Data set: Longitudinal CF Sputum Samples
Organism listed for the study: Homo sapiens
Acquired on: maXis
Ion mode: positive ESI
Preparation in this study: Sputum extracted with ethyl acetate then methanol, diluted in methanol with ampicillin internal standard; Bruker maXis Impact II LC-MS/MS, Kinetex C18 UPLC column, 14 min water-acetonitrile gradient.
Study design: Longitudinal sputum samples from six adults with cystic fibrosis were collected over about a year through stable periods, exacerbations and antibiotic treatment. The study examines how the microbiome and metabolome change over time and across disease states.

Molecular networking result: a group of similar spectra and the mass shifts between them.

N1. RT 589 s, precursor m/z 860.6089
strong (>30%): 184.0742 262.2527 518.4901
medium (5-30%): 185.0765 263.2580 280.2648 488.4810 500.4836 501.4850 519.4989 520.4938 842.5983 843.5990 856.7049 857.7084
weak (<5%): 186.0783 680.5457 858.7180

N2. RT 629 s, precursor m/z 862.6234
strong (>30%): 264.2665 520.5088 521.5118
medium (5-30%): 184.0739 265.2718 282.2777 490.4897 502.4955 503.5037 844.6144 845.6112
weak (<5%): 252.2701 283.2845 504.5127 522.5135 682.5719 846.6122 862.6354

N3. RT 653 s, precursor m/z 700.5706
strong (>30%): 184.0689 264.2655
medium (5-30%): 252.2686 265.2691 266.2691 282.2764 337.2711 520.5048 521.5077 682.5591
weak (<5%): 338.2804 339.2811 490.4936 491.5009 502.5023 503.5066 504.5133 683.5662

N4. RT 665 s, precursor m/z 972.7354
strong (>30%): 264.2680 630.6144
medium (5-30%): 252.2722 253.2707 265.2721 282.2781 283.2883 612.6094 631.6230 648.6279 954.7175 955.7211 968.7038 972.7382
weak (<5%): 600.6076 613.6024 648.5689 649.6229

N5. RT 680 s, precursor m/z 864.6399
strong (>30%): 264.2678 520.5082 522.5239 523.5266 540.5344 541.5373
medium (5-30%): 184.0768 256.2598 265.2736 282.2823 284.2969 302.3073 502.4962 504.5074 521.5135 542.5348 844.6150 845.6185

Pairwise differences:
N2 vs N1: delta m/z 2.0145, +H2
N4 vs N2: delta m/z 110.1120, +C8H14
N2 vs N3: delta m/z 162.0527, +C6H10O5
N5 vs N2: delta m/z 2.0165, +H2

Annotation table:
N2: C46H87NO13, seen as [M+H]+: Hex2Cer 18:1;O2/16:0. Double-bond positions are not determined. Belongs to dihexosylceramide.
N1: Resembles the [M+H]+ spectrum of Hex2Cer 34:1;O2 (m/z 862.6250); the precursor differs by -H2. Ion C46H86NO13+, neutral C46H85NO13. Treat the relationship as a lead only.
N4: Likely formula C54H101NO13 ([M+H]+, ion C54H102NO13+). Likely class: Sphingolipids. Confidence 0.95.
N3: Assigned ions: 682.5591 C40H76NO7+, 521.5077 C38H65+, 520.5048 C34H66NO2+, 337.2711 C21H37O3+, 282.2764 C18H36NO+, 264.2655 C18H34N+. HexCer 18:1;O2/16:0, C40H77NO8, [M+H]+; hexosylceramide by its class-specific fragments. Double-bond positions are not determined.
N5: Assigned ions: 540.5344 C34H70NO3+, 522.5239 C34H68NO2+, 520.5082 C34H66NO2+, 502.4962 C34H64NO+, 264.2678 C18H34N+. Likely formula C46H89NO13 ([M+H]+, ion C46H90NO13+). Confidence 0.97.
